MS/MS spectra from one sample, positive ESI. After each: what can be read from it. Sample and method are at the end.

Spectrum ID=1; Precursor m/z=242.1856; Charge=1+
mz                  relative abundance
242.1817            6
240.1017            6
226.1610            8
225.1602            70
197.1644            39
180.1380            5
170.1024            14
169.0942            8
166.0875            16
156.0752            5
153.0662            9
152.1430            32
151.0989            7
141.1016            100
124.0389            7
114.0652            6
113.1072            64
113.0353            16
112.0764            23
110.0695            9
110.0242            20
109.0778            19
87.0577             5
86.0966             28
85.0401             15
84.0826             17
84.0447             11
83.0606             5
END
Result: Likely formula C12H23N3O2 ([M+H]+, ion C12H24N3O2+). Likely class: Carboxylic acids and derivatives. Estimated probability 0.83. RT 0.6 min.
Possible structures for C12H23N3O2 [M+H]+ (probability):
  3-(4-aminobutyl)-6-(2-methylpropyl)piperazine-2,5-dione, CC(C)CC1NC(=O)C(CCCCN)NC1=O, p=27%
  3-(4-aminobutyl)-6-[(2S)-butan-2-yl]piperazine-2,5-dione, CCC(C)C1NC(=O)C(CCCCN)NC1=O (in silico), p=8%
  none of these, p=65%
Annotated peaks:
  225.1602 C12H21N2O2+ (NH3 lost)
  197.1644 C11H21N2O+ (CH3NO lost)
  180.1380 C11H18NO+ (CH6N2O lost)
  156.0752 C6H10N3O2+ (C6H14 lost)
  152.1430 C10H18N+ (C2H6N2O2 lost)
  141.1016 C7H13N2O+ (C5H11NO lost)
  124.0389 C6H6NO2+ (C6H18N2 lost)
  114.0652 C4H8N3O+ (C8H16O lost)
  113.1072 C6H13N2+ (C6H11NO2 lost)
  113.0353 C4H5N2O2+ (C8H19N lost)
  112.0764 C6H10NO+ (C6H14N2O lost)
  110.0695 C5H8N3+ (C7H16O2 lost)
  110.0242 C5H4NO2+ (C7H20N2 lost)
  86.0966 C5H12N+ (C7H12N2O2 lost)
  85.0401 C3H5N2O+ (C9H19NO lost)
  84.0447 C4H6NO+ (C8H18N2O lost)
  83.0606 C4H7N2+ (C8H17NO2 lost)

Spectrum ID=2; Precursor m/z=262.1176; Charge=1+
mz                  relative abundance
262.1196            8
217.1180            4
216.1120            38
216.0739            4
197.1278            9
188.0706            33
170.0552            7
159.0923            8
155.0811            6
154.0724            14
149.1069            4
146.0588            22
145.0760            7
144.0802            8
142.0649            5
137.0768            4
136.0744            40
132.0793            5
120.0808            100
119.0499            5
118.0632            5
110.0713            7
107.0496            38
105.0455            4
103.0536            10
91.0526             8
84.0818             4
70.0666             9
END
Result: Formula only (level 4): C13H15N3O3, [M+H]+. RT 1.5 min.
Annotated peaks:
  262.1196 C13H16N3O3+ (precursor)
  216.1120 C12H14N3O+ (CH2O2 lost)
  188.0706 C11H10NO2+ (C2H6N2O lost)
  170.0552 C6H8N3O3+ (C7H8 lost)
  155.0811 C7H11N2O2+ (C6H5NO lost)
  146.0588 C9H8NO+ (C4H8N2O2 lost)
  145.0760 C9H9N2+ (C4H7NO3 lost)
  144.0802 C10H10N+ (C3H6N2O3 lost)
  142.0649 C10H8N+ (C3H8N2O3 lost)
  136.0744 C8H10NO+ (C5H6N2O2 lost)
  132.0793 C9H10N+ (C4H6N2O3 lost)
  120.0808 C8H10N+ (C5H6N2O3 lost)
  119.0499 C8H7O+ (C5H9N3O2 lost)
  110.0713 C5H8N3+ (C8H8O3 lost)
  107.0496 C7H7O+ (C6H9N3O2 lost)
  105.0455 C6H5N2+ (C7H11NO3 lost)
  103.0536 C8H7+ (C5H9N3O3 lost)
  91.0526 C7H7+ (C6H9N3O3 lost)

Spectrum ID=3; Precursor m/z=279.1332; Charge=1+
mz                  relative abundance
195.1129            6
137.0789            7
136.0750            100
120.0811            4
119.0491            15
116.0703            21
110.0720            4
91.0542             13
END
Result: Tentative: tyrosyl-proline (C14H18N2O4, [M+H]+), NC(Cc1ccc(O)cc1)C(=O)N1CCCC1C(=O)O, or a close isomer. (Organic acids and derivatives / Carboxylic acids and derivatives). RT 0.7 min.
Annotated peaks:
  136.0750 C8H10NO+ (C6H9NO3 lost)
  120.0811 C8H10N+ (C6H9NO4 lost)
  119.0491 C8H7O+ (C6H12N2O3 lost)
  116.0703 C5H10NO2+ (C9H9NO2 lost)
  91.0542 C7H7+ (C7H12N2O4 lost)

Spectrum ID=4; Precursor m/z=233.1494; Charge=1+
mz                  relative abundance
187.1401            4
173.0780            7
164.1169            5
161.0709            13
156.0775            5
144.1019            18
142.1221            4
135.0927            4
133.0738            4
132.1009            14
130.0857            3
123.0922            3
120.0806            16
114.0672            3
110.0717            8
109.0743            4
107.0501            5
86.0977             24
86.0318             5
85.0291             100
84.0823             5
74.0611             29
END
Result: Composition C10H21N2O4+; not identified further. Estimated probability 1.00. RT 0.6 min.
Annotated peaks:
  144.1019 C7H14NO2+ (C3H7NO2 lost)
  132.1009 C6H14NO2+ (C4H7NO2 lost)
  120.0806 C8H10N+ (C2H11NO4 lost)
  85.0291 C4H5O2+ (C6H16N2O2 lost)

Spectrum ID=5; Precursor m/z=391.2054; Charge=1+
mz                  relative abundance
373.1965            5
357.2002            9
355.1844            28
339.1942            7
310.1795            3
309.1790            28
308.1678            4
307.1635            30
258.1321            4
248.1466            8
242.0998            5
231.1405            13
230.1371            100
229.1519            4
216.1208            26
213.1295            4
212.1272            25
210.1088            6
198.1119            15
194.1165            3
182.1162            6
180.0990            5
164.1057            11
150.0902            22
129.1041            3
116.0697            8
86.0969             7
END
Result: Likely formula C17H30N2O8 ([M+H]+, ion C17H31N2O8+). Likely class: Carboxylic acids and derivatives. Estimated probability 0.90. RT 1.6 min.
Possible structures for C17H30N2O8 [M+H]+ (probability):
  CC(C)CC(NCC(=O)C(O)C(O)C(O)CO)C(=O)N1CCCC1C(=O)O (in silico), p=17%
  CCC(C)C(NCC(=O)C(O)C(O)C(O)CO)C(=O)N1CCCC1C(=O)O (in silico), p=3%
  none of these, p=80%
Annotated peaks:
  373.1965 C17H29N2O7+ (H2O lost)
  355.1844 C17H27N2O6+ (2 H2O lost)
  309.1790 C16H25N2O4+ (CH6O4 lost)
  307.1635 C16H23N2O4+ (CH8O4 lost)
  248.1466 C11H22NO5+ (C6H9NO3 lost)
  242.0998 C11H16NO5+ (C6H15NO3 lost)
  230.1371 C11H20NO4+ (C6H11NO4 lost)
  216.1208 C10H18NO4+ (C7H13NO4 lost)
  212.1272 C11H18NO3+ (C6H13NO5 lost)
  198.1119 C10H16NO3+ (C7H15NO5 lost)
  182.1162 C10H16NO2+
  164.1057 C10H14NO+
  150.0902 C9H12NO+
  116.0697 C5H10NO2+
  86.0969 C5H12N+

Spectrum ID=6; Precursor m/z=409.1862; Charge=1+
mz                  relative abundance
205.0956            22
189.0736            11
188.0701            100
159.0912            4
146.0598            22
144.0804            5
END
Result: Composition C22H25N4O4+; not identified further. Likely class: Indoles and derivatives. Estimated probability 0.99. RT 1.0 min.
Possible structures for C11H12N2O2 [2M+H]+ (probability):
  Tryptophan, NC(Cc1c[nH]c2ccccc12)C(=O)O, p=30%
  none of these, p=70%
Annotated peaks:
  205.0956 C11H13N2O2+
  188.0701 C11H10NO2+
  159.0912 C10H11N2+
  146.0598 C9H8NO+
  144.0804 C10H10N+

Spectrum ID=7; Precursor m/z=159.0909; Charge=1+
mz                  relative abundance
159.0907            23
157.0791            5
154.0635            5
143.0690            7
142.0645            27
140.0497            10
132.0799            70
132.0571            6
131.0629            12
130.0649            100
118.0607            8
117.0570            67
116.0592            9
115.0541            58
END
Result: Likely formula C10H10N2 ([M+H]+, ion C10H11N2+). Likely class: Indoles and derivatives. Estimated probability 0.93. RT 0.9 min.
Possible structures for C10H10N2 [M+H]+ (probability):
  1,2,3,4-tetrahydropyrrolo[2,3-b]indole, c1ccc2c3c([nH]c2c1)NCC3, p=39%
  3-(aziridin-2-yl)-1H-indole, c1ccc2c(C3CN3)c[nH]c2c1, p=10%
  2-(1H-indol-3-yl)ethanimine, N=CCc1c[nH]c2ccccc12, p=6%
  none of these, p=45%
Annotated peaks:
  159.0907 C10H11N2+ (precursor)
  142.0645 C10H8N+ (NH3 lost)
  132.0799 C9H10N+ (HCN lost)
  130.0649 C9H8N+ (CH3N lost)
  115.0541 C9H7+ (CH4N2 lost)

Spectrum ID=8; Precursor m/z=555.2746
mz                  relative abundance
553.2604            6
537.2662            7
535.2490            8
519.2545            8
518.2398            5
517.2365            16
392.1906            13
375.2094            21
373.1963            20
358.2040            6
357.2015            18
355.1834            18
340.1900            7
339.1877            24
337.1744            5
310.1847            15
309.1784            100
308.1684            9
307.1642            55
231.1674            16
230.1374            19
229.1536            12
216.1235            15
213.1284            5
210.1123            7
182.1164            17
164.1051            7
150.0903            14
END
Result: Not annotated. RT 1.3 min.

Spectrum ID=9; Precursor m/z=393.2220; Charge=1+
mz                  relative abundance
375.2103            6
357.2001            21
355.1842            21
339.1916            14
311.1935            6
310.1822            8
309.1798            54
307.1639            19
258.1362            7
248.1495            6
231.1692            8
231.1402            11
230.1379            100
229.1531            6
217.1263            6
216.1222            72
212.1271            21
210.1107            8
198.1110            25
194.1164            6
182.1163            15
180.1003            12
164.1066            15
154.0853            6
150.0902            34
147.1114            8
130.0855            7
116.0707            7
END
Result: Likely formula C17H32N2O8 ([M+H]+, ion C17H33N2O8+). Likely class: Carboxylic acids and derivatives. Estimated probability 0.96. RT 1.2 min.
Annotated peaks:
  375.2103 C17H31N2O7+ (H2O lost)
  357.2001 C17H29N2O6+ (2 H2O lost)
  339.1916 C17H27N2O5+ (3 H2O lost)
  311.1935 C16H27N2O4+ (CH6O4 lost)
  309.1798 C16H25N2O4+ (CH8O4 lost)
  307.1639 C16H23N2O4+ (CH10O4 lost)
  248.1495 C11H22NO5+ (C6H11NO3 lost)
  231.1692 C11H23N2O3+ (C6H10O5 lost)
  230.1379 C11H20NO4+ (C6H13NO4 lost)
  229.1531 C11H21N2O3+ (C6H12O5 lost)
  216.1222 C10H18NO4+ (C7H15NO4 lost)
  212.1271 C11H18NO3+ (C6H15NO5 lost)
  210.1107 C11H16NO3+ (C6H17NO5 lost)
  198.1110 C10H16NO3+ (C7H17NO5 lost)
  194.1164 C11H16NO2+ (C6H17NO6 lost)
  182.1163 C10H16NO2+
  180.1003 C10H14NO2+
  164.1066 C10H14NO+
  154.0853 C8H12NO2+
  150.0902 C9H12NO+
  147.1114 C6H15N2O2+
  130.0855 C6H12NO2+
  116.0707 C5H10NO2+

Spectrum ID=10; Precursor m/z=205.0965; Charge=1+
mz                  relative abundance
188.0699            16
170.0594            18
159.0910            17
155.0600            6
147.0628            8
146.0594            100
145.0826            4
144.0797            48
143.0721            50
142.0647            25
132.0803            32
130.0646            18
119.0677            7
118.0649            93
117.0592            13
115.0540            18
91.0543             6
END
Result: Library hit: Tryptophan; C11H12N2O2; [M+H]+; NC(Cc1c[nH]c2ccccc12)C(=O)O. Class: Indoles and derivatives. RT 0.8 min.
Annotated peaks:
  188.0699 C11H10NO2+ (NH3 lost)
  170.0594 C11H8NO+ (H2O + NH3 lost)
  159.0910 C10H11N2+ tryptophan immonium
  146.0594 C9H8NO+ (C2H5NO lost)
  144.0797 C10H10N+ (CH3NO2 lost)
  142.0647 C10H8N+ (CH5NO2 lost)
  132.0803 C9H10N+ (C2H3NO2 lost)
  130.0646 C9H8N+ indolylmethyl (quinolinium)
  118.0649 C8H8N+ (C3H5NO2 lost)
  115.0540 C9H7+ (C2H6N2O2 lost)
  91.0543 C7H7+ (C4H6N2O2 lost)

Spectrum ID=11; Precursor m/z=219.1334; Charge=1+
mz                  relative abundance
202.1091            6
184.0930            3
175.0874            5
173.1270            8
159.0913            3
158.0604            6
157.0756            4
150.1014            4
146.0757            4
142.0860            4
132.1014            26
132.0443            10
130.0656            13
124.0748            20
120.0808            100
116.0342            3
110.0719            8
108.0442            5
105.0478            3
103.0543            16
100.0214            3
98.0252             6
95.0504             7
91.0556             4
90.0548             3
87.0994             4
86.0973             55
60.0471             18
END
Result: Likely formula C9H18N2O4 ([M+H]+, ion C9H19N2O4+). Likely class: Carboxylic acids and derivatives. Estimated probability 0.95. RT 0.6 min.
Annotated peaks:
  173.1270 C8H17N2O2+ (CH2O2 lost)
  142.0860 C7H12NO2+ (C2H7NO2 lost)
  132.1014 C6H14NO2+ (C3H5NO2 lost)
  130.0656 C9H8N+ (H11NO4 lost)
  124.0748 C7H10NO+ (C2H9NO3 lost)
  120.0808 C8H10N+ (CH9NO4 lost)
  108.0442 C6H6NO+ (C3H13NO3 lost)
  103.0543 C8H7+ (CH12N2O4 lost)
  86.0973 C5H12N+ (C4H7NO4 lost)

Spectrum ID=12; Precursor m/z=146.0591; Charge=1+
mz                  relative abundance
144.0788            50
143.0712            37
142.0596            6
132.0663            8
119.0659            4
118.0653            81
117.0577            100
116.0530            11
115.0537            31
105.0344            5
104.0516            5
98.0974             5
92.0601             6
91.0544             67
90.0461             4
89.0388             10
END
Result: Composition C9H8NO+; not identified further. Likely class: Indoles and derivatives. Estimated probability 1.00. RT 0.9 min.
Annotated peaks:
  118.0653 C8H8N+ (CO lost)
  91.0544 C7H7+ (C2HNO lost)
  89.0388 C7H5+ (C2H3NO lost)

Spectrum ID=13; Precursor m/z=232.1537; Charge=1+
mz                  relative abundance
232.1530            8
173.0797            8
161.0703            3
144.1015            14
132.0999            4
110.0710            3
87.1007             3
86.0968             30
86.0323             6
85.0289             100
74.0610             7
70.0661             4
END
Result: CAR 4:0, C11H21NO4, [M+H]+; acylcarnitine by its class-specific fragments. Branching and the place of the chain on the backbone are not determined. RT 0.7 min.
Annotated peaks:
  232.1530 C11H22NO4+ (precursor)
  173.0797 C8H13O4+ (C3H9N lost)
  144.1015 C7H14NO2+ (C4H8O2 lost)
  86.0968 C5H12N+ (C6H10O4 lost)
  85.0289 C4H5O2+ (C7H17NO2 lost)
  74.0610 C3H8NO+ (C8H14O3 lost)

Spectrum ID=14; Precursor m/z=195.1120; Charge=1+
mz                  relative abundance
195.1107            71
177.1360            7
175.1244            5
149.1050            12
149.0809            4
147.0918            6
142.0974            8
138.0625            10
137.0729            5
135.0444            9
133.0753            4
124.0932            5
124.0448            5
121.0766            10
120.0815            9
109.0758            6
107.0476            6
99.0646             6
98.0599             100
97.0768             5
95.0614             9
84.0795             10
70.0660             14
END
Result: Composition C10H15N2O2+; not identified further. Estimated probability 1.00. RT 0.9 min.
Annotated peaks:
  195.1107 C10H15N2O2+ (precursor)
  147.0918 C9H11N2+ (CH4O2 lost)
  135.0444 C8H7O2+ (C2H8N2 lost)
  133.0753 C8H9N2+ (C2H6O2 lost)
  121.0766 C7H9N2+ (C3H6O2 lost)
  120.0815 C8H10N+ (C2H5NO2 lost)
  109.0758 C6H9N2+ (C4H6O2 lost)
  107.0476 C7H7O+ (C3H8N2O lost)
  98.0599 C5H8NO+ (C5H7NO lost)
  97.0768 C5H9N2+ (C5H6O2 lost)
  84.0795 C5H10N+ (C5H5NO2 lost)
  70.0660 C4H8N+ (C6H7NO2 lost)

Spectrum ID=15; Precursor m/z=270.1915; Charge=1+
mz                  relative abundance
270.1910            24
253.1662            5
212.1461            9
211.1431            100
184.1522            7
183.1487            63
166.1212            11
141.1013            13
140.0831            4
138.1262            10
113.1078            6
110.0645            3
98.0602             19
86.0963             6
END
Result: Likely formula C12H23N5O2 ([M+H]+, ion C12H24N5O2+). Likely class: Carboxylic acids and derivatives. Estimated probability 0.96. RT 0.8 min.
Possible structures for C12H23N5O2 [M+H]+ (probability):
  cyclo(L-Leu-Arg), CC(C)CC1NC(=O)C(CCCNC(=N)N)NC1=O, p=44%
  CCC(C)C1NC(=O)C(CCCNC(=N)N)NC1=O (in silico), p=7%
  none of these, p=49%
Annotated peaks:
  270.1910 C12H24N5O2+ (precursor)
  253.1662 C12H21N4O2+ (NH3 lost)
  211.1431 C11H19N2O2+ (CH5N3 lost)
  183.1487 C10H19N2O+ (C2H5N3O lost)
  166.1212 C10H16NO+ (C2H8N4O lost)
  141.1013 C7H13N2O+ (C5H11N3O lost)
  138.1262 C9H16N+ (C3H8N4O2 lost)
  113.1078 C6H13N2+ (C6H11N3O2 lost)
  98.0602 C5H8NO+ (C7H16N4O lost)
  86.0963 C5H12N+ (C7H12N4O2 lost)

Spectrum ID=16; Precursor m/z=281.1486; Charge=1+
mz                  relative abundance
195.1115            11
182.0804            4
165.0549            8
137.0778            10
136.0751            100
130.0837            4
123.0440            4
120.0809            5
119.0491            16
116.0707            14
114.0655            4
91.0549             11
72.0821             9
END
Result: Likely formula C14H20N2O4 ([M+H]+, ion C14H21N2O4+). Likely class: Carboxylic acids and derivatives. Estimated probability 0.96. RT 0.6 min.
Possible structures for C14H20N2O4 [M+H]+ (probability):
  CCCC(N)C(=O)NC(Cc1ccc(O)cc1)C(=O)O, p=11%
  Tyrosyl-Valine, CC(C)C(NC(=O)C(N)Cc1ccc(O)cc1)C(=O)O, p=5%
  CCC(CN)C(=O)NC(Cc1ccc(O)cc1)C(=O)O, p=3%
  none of these, p=81%
Annotated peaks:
  195.1115 C10H15N2O2+ (C4H6O2 lost)
  182.0804 C9H12NO3+ (C5H9NO lost)
  165.0549 C9H9O3+ (C5H12N2O lost)
  136.0751 C8H10NO+ (C6H11NO3 lost)
  123.0440 C7H7O2+ (C7H14N2O2 lost)
  120.0809 C8H10N+ (C6H11NO4 lost)
  119.0491 C8H7O+ (C6H14N2O3 lost)
  116.0707 C5H10NO2+ (C9H11NO2 lost)
  91.0549 C7H7+ (C7H14N2O4 lost)

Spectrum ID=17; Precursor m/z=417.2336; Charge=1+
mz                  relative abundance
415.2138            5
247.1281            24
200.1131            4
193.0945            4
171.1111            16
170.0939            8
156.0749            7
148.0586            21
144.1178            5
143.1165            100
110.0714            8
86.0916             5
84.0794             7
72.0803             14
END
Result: Likely formula C18H32N4O7 ([M+H]+, ion C18H33N4O7+). Likely class: Polypeptides. Estimated probability 0.97. RT 1.7 min.
Annotated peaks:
  247.1281 C10H19N2O5+ (C8H14N2O2 lost)
  171.1111 C8H15N2O2+
  156.0749 C6H10N3O2+
  143.1165 C7H15N2O+
  110.0714 C5H8N3+
  84.0794 C5H10N+
  72.0803 C4H10N+

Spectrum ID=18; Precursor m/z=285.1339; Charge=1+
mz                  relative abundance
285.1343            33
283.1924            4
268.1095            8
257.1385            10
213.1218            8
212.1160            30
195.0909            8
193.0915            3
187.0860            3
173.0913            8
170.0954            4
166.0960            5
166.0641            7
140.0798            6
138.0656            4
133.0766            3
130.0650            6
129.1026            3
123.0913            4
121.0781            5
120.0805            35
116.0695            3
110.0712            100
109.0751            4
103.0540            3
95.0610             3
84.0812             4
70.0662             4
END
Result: Composition C15H17N4O2+; not identified further. Likely class: Carboxylic acids and derivatives. Estimated probability 1.00. RT 0.9 min.
Possible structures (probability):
  CYCLO(-HIS-PHE), O=C1NC(Cc2cnc[nH]2)C(=O)NC1Cc1ccccc1 as [M+H]+, p=49%
  Phe-his, NC(Cc1ccccc1)C(=O)NC(Cc1cnc[nH]1)C(=O)O as [M+H-H2O]+, p=14%
  none of these, p=37%
Annotated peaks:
  285.1343 C15H17N4O2+ (precursor)
  257.1385 C14H17N4O+ (CO lost)
  212.1160 C13H14N3+ (C2H3NO2 lost)
  195.0909 C13H11N2+ (C2H6N2O2 lost)
  170.0954 C12H12N+ (C3H5N3O2 lost)
  166.0960 C8H12N3O+ (C7H5NO lost)
  166.0641 C12H8N+ (C3H9N3O2 lost)
  138.0656 C6H8N3O+ (C9H9NO lost)
  130.0650 C9H8N+ (C6H9N3O2 lost)
  120.0805 C8H10N+ (C7H7N3O2 lost)
  110.0712 C5H8N3+ (C10H9NO2 lost)

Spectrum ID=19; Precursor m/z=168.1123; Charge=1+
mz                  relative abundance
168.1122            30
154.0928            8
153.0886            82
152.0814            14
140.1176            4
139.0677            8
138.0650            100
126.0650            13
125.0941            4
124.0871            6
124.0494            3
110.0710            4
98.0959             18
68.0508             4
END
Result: Likely formula C8H13N3O ([M+H]+, ion C8H14N3O+). Estimated probability 0.98. RT 1.4 min.
Annotated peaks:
  168.1122 C8H14N3O+ (precursor)
  152.0814 C7H10N3O+ (CH4 lost)
  138.0650 C6H8N3O+ (C2H6 lost)
  126.0650 C5H8N3O+ (C3H6 lost)
  124.0871 C6H10N3+ (C2H4O lost)
  110.0710 C5H8N3+ (C3H6O lost)
  98.0959 C6H12N+ (C2H2N2O lost)

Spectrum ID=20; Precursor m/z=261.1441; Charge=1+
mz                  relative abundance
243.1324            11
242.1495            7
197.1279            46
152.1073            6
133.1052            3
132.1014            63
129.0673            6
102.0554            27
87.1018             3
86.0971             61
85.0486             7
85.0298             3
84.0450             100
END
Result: Likely formula C11H20N2O5 ([M+H]+, ion C11H21N2O5+). Likely class: Carboxylic acids and derivatives. Estimated probability 0.99. RT 0.6 min.
Possible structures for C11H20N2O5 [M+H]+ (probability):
  Glu-Leu, CC(C)CC(NC(=O)C(N)CCC(=O)O)C(=O)O, p=50%
  glutamylisoleucine, CCC(C)C(NC(=O)C(N)CCC(=O)O)C(=O)O, p=4%
  none of these, p=46%
Annotated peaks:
  243.1324 C11H19N2O4+ (H2O lost)
  197.1279 C10H17N2O2+ (CH2O2 + H2O lost)
  152.1073 C9H14NO+ (C2H7NO4 lost)
  132.1014 C6H14NO2+ (C5H7NO3 lost)
  102.0554 C4H8NO2+ (C7H13NO3 lost)
  86.0971 C5H12N+ (C6H9NO5 lost)
  84.0450 C4H6NO+ (C7H15NO4 lost)

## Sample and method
Source given for the study: food metagenome
Mass spectrometer: maXis
Extract: ethanol
Method: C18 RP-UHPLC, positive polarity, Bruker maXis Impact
Material: spiced, cooked chicken in chicken biryani
Project: GFOP - Food - Plate5 meat
